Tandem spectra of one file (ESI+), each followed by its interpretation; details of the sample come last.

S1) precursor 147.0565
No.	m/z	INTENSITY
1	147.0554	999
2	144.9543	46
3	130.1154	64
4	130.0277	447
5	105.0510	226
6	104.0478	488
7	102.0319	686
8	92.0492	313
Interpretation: Likely formula C8H6N2O ([M+H]+, ion C8H7N2O+). Retention 367 s.
Candidates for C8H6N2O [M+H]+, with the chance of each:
  2H-phthalazin-1-one, O=c1[nH]ncc2ccccc12, p=0.44
  not listed, p=0.56
Assigned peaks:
  92.0492 = C6H6N+ (loss of C2HNO)
  102.0319 = C7H4N+ (loss of CH3NO)
  104.0478 = C7H6N+ (loss of HNCO)
  147.0554 = C8H7N2O+ precursor

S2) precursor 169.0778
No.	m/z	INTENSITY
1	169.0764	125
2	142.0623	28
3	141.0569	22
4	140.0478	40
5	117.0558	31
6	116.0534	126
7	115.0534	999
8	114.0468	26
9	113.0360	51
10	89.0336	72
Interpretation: Likely formula C11H8N2 ([M+H]+, ion C11H9N2+). Likely class: Indoles and derivatives. Retention 388 s.
Candidates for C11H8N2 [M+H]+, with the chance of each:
  Norharman, c1ccc2c(c1)[nH]c1cnccc12, p=0.06
  Carboline, c1ccc2c(c1)[nH]c1ncccc12, p=0.05
  not listed, p=0.89
Assigned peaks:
  115.0534 = C9H7+ (loss of C2H2N2)
  169.0764 = C11H9N2+ precursor

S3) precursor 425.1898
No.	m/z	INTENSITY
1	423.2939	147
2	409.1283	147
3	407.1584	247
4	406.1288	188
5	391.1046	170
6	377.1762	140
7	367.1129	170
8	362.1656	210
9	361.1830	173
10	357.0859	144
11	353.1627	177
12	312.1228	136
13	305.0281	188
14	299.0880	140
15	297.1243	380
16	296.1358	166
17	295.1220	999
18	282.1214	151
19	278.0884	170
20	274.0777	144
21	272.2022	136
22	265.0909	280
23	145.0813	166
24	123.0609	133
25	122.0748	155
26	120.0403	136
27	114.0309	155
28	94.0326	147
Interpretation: Not annotated. Retention 456 s.

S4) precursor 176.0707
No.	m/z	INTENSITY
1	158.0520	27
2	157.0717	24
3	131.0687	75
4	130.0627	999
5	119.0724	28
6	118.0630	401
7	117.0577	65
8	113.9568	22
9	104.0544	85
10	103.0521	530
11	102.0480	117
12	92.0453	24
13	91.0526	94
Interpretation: Likely formula C10H9NO2 ([M+H]+, ion C10H10NO2+). Retention 527 s.
Assigned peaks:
  91.0526 = C7H7+ (loss of C3H3NO2)
  103.0521 = C8H7+ (loss of C2H3NO2)
  118.0630 = C8H8N+ (loss of C2H2O2)
  130.0627 = C9H8N+ (loss of CH2O2)

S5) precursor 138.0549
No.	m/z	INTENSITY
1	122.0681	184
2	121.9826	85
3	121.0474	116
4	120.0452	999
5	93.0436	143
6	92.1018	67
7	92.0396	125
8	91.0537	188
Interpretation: Ion formula C7H8NO2+; adduct and structure open. Retention 570 s.
Assigned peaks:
  120.0452 = C7H6NO+ (loss of H2O)

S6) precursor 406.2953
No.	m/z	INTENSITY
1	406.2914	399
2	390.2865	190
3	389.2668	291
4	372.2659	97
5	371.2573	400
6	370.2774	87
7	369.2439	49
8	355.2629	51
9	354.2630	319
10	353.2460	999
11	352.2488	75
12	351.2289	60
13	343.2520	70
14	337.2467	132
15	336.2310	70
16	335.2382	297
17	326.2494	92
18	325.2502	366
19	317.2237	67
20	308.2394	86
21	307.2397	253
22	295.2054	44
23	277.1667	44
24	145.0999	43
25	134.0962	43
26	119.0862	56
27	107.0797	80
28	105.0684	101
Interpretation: Ion formula C24H40NO4+; adduct and structure open. Likely class: Steroids and steroid derivatives. Retention 667 s.
Assigned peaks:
  105.0684 = C8H9+
  119.0862 = C9H11+
  145.0999 = C11H13+
  295.2054 = C21H27O+ (loss of C3H13NO3)
  307.2397 = C23H31+ (loss of CH9NO4)
  308.2394 = C22H30N+ (loss of C2H10O4)
  317.2237 = C24H29+ (loss of H11NO4)
  325.2502 = C23H33O+ (loss of CH7NO3)
  326.2494 = C22H32NO+ (loss of C2H8O3)
  335.2382 = C24H31O+ (loss of H9NO3)
  336.2310 = C23H30NO+ (loss of CH10O3)
  352.2488 = C20H34NO4+ (loss of C4H6)
  353.2460 = C24H33O2+ (loss of 2 H2O + NH3)
  354.2630 = C20H36NO4+ (loss of C4H4)
  371.2573 = C24H35O3+ (loss of H2O + NH3)
  389.2668 = C24H37O4+ (loss of NH3)
  406.2914 = C24H40NO4+ precursor

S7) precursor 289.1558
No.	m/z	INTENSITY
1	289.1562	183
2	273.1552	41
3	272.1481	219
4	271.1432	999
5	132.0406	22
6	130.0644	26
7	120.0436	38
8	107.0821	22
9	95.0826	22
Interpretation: Best ion formula, uncertain: C16H21N2O3+. Retention 680 s.
Assigned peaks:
  271.1432 = C16H19N2O2+ (loss of H2O)
  289.1562 = C16H21N2O3+ precursor

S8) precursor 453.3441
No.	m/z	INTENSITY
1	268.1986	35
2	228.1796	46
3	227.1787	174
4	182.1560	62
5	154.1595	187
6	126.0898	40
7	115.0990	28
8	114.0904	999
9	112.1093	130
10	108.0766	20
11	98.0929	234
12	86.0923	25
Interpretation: Ion formula C24H45N4O4+; adduct and structure open. Likely class: Carboxylic acids and derivatives. Retention 681 s.
Candidates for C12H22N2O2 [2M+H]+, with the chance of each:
  Cyclo(L-leucyl-leucyl), CC(C)CC1NC(=O)C(CC(C)C)NC1=O, p=0.30
  Cyclo-(Leu-Ile), CCC(C)C1N=C(O)C(CC(C)C)N=C1O, p=0.03
  not listed, p=0.67
Assigned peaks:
  114.0904 = C6H12NO+
  126.0898 = C7H12NO+
  154.1595 = C10H20N+
  227.1787 = C17H23+

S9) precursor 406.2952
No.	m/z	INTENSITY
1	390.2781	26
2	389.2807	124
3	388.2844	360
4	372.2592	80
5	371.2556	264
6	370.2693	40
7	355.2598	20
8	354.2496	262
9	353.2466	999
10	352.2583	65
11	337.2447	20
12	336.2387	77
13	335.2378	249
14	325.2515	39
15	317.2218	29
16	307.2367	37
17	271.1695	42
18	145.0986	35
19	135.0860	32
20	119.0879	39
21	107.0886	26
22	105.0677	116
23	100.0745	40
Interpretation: Ion formula C24H40NO4+; adduct and structure open. Likely class: Steroids and steroid derivatives. Retention 706 s.
Assigned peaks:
  100.0745 = C5H10NO+
  105.0677 = C8H9+
  335.2378 = C24H31O+ (loss of H9NO3)
  353.2466 = C24H33O2+ (loss of 2 H2O + NH3)
  371.2556 = C24H35O3+ (loss of H2O + NH3)
  388.2844 = C24H38NO3+ (loss of H2O)

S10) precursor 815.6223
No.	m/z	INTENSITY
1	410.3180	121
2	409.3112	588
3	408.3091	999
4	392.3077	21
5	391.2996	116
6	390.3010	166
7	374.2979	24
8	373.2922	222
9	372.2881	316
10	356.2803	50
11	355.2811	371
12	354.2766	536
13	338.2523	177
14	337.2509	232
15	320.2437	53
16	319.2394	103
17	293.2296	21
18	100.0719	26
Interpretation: Ion formula C48H83N2O8+; adduct and structure open. Retention 713 s.
Candidates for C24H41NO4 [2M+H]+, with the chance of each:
  CC(CCC(N)=O)C1CCC2C3C(O)CC4CC(O)CCC4(C)C3CC(O)C12C, p=0.30
  not listed, p=0.70
Assigned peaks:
  320.2437 = C16H34NO5+
  338.2523 = C16H36NO6+
  354.2766 = C24H36NO+
  355.2811 = C21H39O4+
  372.2881 = C24H38NO2+
  373.2922 = C21H41O5+
  408.3091 = C24H42NO4+

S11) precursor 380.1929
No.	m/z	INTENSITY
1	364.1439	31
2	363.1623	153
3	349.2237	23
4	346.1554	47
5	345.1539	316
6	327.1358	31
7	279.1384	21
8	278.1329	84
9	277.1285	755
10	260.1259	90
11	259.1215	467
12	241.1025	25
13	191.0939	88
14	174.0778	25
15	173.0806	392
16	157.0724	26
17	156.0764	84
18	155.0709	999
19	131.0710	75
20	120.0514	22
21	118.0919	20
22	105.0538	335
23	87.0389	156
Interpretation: Ion formula C16H30NO9+; adduct and structure open. Likely class: Carboxylic acids and derivatives. Retention 717 s.
Assigned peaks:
  105.0538 = C4H9O3+
  131.0710 = C6H11O3+
  155.0709 = C8H11O3+
  173.0806 = C8H13O4+
  277.1285 = C12H21O7+ (loss of C4H9NO2)
  345.1539 = C16H25O8+ (loss of H2O + NH3)
  363.1623 = C16H27O9+ (loss of NH3)

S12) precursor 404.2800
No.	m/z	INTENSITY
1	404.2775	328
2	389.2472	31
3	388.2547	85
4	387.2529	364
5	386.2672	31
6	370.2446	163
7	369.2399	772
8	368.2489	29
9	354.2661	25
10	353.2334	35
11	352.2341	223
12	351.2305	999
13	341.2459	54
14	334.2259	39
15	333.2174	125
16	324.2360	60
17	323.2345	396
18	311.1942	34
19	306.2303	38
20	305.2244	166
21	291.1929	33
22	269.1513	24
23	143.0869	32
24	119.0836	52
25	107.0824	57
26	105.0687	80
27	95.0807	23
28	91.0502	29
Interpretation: Ion formula C24H38NO4+; adduct and structure open. Likely class: Steroids and steroid derivatives. Retention 720 s.
Assigned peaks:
  105.0687 = C8H9+
  119.0836 = C9H11+
  305.2244 = C23H29+ (loss of CH9NO4)
  323.2345 = C23H31O+ (loss of CH7NO3)
  333.2174 = C24H29O+ (loss of H9NO3)
  341.2459 = C23H33O2+ (loss of CH5NO2)
  351.2305 = C24H31O2+ (loss of 2 H2O + NH3)
  369.2399 = C24H33O3+ (loss of H2O + NH3)
  387.2529 = C24H35O4+ (loss of NH3)
  404.2775 = C24H38NO4+ precursor

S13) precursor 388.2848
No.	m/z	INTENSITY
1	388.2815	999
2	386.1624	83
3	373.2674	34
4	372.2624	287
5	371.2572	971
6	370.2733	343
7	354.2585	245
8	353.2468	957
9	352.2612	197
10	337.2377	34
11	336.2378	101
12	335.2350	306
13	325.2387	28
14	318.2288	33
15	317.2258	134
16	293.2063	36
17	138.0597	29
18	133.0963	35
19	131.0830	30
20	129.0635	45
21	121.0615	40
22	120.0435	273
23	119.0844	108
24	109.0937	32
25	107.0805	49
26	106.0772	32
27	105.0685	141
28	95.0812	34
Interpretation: Ion formula C24H38NO3+; adduct and structure open. Likely class: Steroids and steroid derivatives. Retention 726 s.
Assigned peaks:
  105.0685 = C8H9+
  119.0844 = C9H11+
  120.0435 = C7H6NO+
  317.2258 = C24H29+ (loss of H9NO3)
  335.2350 = C24H31O+ (loss of 2 H2O + NH3)
  352.2612 = C24H34NO+ (loss of 2 H2O)
  353.2468 = C24H33O2+ (loss of H2O + NH3)
  370.2733 = C24H36NO2+ (loss of H2O)
  371.2572 = C24H35O3+ (loss of NH3)
  388.2815 = C24H38NO3+ precursor

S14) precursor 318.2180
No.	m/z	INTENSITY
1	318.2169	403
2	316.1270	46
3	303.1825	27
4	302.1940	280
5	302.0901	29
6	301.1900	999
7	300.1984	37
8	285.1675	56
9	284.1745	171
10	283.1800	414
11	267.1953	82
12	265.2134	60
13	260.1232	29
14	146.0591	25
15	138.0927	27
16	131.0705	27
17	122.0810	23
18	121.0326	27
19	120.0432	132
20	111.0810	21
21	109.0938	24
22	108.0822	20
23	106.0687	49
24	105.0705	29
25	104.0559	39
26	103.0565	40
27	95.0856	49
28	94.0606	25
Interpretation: Formula C18H27N3O2 ([M+H]+), rings plus double bonds: 7. No structure assigned. Retention 734 s.
Assigned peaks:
  95.0856 = C7H11+
  120.0432 = C7H6NO+ (loss of C11H22N2O)
  283.1800 = C18H23N2O+ (loss of H2O + NH3)
  284.1745 = C17H22N3O+ (loss of CH6O)
  301.1900 = C18H25N2O2+ (loss of NH3)
  318.2169 = C18H28N3O2+ precursor

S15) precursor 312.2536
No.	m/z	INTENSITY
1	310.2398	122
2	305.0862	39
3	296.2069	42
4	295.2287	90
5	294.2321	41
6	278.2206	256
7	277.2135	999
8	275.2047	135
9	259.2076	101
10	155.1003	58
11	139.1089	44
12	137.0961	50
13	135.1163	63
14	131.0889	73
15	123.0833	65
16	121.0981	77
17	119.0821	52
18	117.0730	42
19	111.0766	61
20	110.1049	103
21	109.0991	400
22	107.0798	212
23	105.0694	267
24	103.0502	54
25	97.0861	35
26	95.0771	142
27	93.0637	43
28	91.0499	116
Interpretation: Ion formula C18H34NO3+; adduct and structure open. Retention 740 s.
Assigned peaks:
  105.0694 = C8H9+
  109.0991 = C8H13+
  135.1163 = C10H15+ (loss of C8H19NO3)
  137.0961 = C9H13O+ (loss of C9H21NO2)
  277.2135 = C18H29O2+ (loss of H2O + NH3)
  295.2287 = C18H31O3+ (loss of NH3)

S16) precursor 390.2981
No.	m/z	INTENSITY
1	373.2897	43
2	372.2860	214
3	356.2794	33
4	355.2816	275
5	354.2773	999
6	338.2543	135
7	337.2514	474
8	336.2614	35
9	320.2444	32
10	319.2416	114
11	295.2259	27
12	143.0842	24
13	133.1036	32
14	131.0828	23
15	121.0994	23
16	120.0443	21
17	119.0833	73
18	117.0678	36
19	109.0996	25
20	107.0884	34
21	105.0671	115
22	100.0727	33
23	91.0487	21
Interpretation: Ion formula C24H40NO3+; adduct and structure open. Likely class: Steroids and steroid derivatives. Retention 763 s.
Candidates, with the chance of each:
  CC(CCC(N)=O)C1CCC2C3C(O)CC4CC(O)CCC4(C)C3CC(O)C12C as [M+H-H2O]+, p=0.23
  CC(CCC(N)=O)C1CCC2C3C(=O)CC4CC(O)CCC4(C)C3CCC12C as [M+H]+, p=0.13
  CC(CCC(N)=O)C1CCC2C3C=CC4CC(O)CCC4(C)C3CC(O)C12C as [M+H]+ (in silico), p=0.04
  not listed, p=0.60
Assigned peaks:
  119.0833 = C9H11+
  319.2416 = C24H31+ (loss of H9NO3)
  337.2514 = C24H33O+ (loss of 2 H2O + NH3)
  354.2773 = C24H36NO+ (loss of 2 H2O)
  372.2860 = C24H38NO2+ (loss of H2O)

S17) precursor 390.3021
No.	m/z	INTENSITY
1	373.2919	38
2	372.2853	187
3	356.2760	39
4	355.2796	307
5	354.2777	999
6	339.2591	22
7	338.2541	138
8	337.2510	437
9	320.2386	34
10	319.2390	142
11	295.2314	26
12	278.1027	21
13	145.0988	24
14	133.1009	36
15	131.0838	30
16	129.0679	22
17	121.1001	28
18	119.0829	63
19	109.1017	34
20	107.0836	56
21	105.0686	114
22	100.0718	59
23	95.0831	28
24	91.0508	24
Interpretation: Ion formula C24H40NO3+; adduct and structure open. Likely class: Steroids and steroid derivatives. Retention 765 s.
Candidates, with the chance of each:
  CC(CCC(N)=O)C1CCC2C3C(O)CC4CC(O)CCC4(C)C3CC(O)C12C as [M+H-H2O]+, p=0.23
  CC(CCC(N)=O)C1CCC2C3C(=O)CC4CC(O)CCC4(C)C3CCC12C as [M+H]+, p=0.13
  CC(CCC(N)=O)C1CCC2C3C=CC4CC(O)CCC4(C)C3CC(O)C12C as [M+H]+ (in silico), p=0.04
  not listed, p=0.60
Assigned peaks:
  105.0686 = C8H9+
  107.0836 = C8H11+
  319.2390 = C24H31+ (loss of H9NO3)
  337.2510 = C24H33O+ (loss of 2 H2O + NH3)
  354.2777 = C24H36NO+ (loss of 2 H2O)
  372.2853 = C24H38NO2+ (loss of H2O)

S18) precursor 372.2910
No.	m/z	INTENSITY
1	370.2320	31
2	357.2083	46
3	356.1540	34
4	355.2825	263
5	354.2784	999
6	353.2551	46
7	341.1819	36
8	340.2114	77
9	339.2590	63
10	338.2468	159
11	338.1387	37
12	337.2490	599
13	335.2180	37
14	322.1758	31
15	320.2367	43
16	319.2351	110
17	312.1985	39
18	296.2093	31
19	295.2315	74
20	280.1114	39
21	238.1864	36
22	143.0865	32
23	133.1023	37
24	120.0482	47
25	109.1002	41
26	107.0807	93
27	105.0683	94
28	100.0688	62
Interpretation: Ion formula C24H38NO2+; adduct and structure open. Likely class: Steroids and steroid derivatives. Retention 766 s.
Candidates, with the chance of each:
  CC(CCC(N)=O)C1CCC2C3C(O)CC4CC(O)CCC4(C)C3CC(O)C12C as [M+H-2H2O]+, p=0.12
  CC(CCC(N)=O)C1CCC2=C3CCC4CC(O)CCC4(C)C3CC(O)C21C as [M+H-H2O]+, p=0.12
  CC(CCC(N)=O)C1CCC2C3C(=O)CC4CC(O)CCC4(C)C3CCC12C as [M+H-H2O]+, p=0.07
  not listed, p=0.69
Assigned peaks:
  105.0683 = C8H9+
  109.1002 = C8H13+
  337.2490 = C24H33O+ (loss of H2O + NH3)
  338.2468 = C23H32NO+ (loss of CH6O)
  354.2784 = C24H36NO+ (loss of H2O)

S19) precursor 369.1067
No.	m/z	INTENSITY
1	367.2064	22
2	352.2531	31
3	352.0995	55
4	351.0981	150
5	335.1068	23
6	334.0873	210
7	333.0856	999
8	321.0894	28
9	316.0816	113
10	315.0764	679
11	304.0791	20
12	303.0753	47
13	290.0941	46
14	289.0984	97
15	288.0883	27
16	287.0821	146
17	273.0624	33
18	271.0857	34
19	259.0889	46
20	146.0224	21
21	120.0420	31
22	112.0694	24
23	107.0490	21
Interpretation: Likely formula C19H16N2O6 ([M+H]+, ion C19H17N2O6+). Retention 772 s.
Assigned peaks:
  287.0821 = C18H11N2O2+ (loss of CH6O4)
  289.0984 = C18H13N2O2+ (loss of CH4O4)
  303.0753 = C18H11N2O3+ (loss of CH6O3)
  315.0764 = C19H11N2O3+ (loss of 3 H2O)
  333.0856 = C19H13N2O4+ (loss of 2 H2O)
  351.0981 = C19H15N2O5+ (loss of H2O)

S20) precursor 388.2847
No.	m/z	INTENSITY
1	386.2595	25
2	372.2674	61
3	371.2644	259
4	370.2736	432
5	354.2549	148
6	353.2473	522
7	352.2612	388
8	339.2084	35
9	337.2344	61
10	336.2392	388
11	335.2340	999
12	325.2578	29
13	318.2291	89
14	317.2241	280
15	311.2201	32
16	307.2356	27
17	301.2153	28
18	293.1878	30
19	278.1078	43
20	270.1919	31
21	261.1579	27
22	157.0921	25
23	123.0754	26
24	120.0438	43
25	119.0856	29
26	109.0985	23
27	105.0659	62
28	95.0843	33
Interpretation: Ion formula C24H38NO3+; adduct and structure open. Likely class: Steroids and steroid derivatives. Retention 783 s.
Assigned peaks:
  120.0438 = C7H6NO+
  317.2241 = C24H29+ (loss of H9NO3)
  335.2340 = C24H31O+ (loss of 2 H2O + NH3)
  352.2612 = C24H34NO+ (loss of 2 H2O)
  353.2473 = C24H33O2+ (loss of H2O + NH3)
  370.2736 = C24H36NO2+ (loss of H2O)

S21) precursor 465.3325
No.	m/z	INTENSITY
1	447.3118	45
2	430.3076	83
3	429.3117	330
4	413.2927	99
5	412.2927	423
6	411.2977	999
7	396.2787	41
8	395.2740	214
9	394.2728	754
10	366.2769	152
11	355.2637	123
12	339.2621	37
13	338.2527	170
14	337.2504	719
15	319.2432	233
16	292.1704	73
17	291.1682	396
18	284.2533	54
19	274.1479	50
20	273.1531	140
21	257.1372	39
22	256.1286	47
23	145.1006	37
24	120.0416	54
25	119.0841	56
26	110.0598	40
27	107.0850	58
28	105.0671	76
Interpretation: Likely formula C26H44N2O5 ([M+H]+, ion C26H45N2O5+). Likely class: Steroids and steroid derivatives. Retention 813 s.
Candidates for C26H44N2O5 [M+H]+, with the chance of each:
  CC(CCC(=O)NCC(N)=O)C1CCC2C3C(O)CC4CC(O)CCC4(C)C3CC(O)C12C (in silico), p=0.16
  not listed, p=0.84
Assigned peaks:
  105.0671 = C3H9N2O2+
  107.0850 = C8H11+
  110.0598 = C6H8NO+
  119.0841 = C9H11+
  291.1682 = C16H23N2O3+ (loss of C10H22O2)
  355.2637 = C24H35O2+ (loss of C2H10N2O3)
  366.2769 = C25H36NO+ (loss of CH9NO4)
  394.2728 = C26H36NO2+ (loss of H9NO3)
  411.2977 = C26H39N2O2+ (loss of 3 H2O)
  429.3117 = C26H41N2O3+ (loss of 2 H2O)

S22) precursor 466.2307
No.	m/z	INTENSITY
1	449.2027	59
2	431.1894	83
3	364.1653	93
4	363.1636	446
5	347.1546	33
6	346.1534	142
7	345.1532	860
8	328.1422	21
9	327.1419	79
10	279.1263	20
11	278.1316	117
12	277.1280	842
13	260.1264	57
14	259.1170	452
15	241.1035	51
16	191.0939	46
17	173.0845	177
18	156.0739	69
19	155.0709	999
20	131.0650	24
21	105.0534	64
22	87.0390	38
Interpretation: Likely formula C20H32O11 ([M+NH4]+, ion C20H36NO11+). Likely class: Carboxylic acids and derivatives. Retention 833 s.
Candidates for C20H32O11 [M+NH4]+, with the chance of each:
  CC(O)CC(=O)OC(C)CC(=O)OC(C)CC(=O)OC(C)CC(=O)OC(C)CC(=O)O, p=0.38
  not listed, p=0.62
Assigned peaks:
  105.0534 = C4H9O3+
  155.0709 = C8H11O3+
  241.1035 = C12H17O5+
  259.1170 = C12H19O6+
  277.1280 = C12H21O7+ (loss of C8H15NO4)
  345.1532 = C16H25O8+ (loss of C4H11NO3)
  363.1636 = C16H27O9+ (loss of C4H9NO2)
  431.1894 = C20H31O10+ (loss of H2O + NH3)
  449.2027 = C20H33O11+ (loss of NH3)

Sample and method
Organism: Bacteria (unidentified marine isolate)
MS platform: micrOTOF-Q II
Preparation in this study: Cultures in A1 liquid medium extracted with ethyl acetate; reverse phase C18 LC-MS on micrOTOF-Q II, electrospray positive mode.
Run details: method: C18 reverse phase, ESI positive, micrOTOF-Q II; medium: A1 liquid medium; extract: ethyl acetate; material: bacterial culture extract; insecticidal activity class: B
Dataset: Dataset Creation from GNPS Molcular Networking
Keywords: Marine, Bacteria
Repository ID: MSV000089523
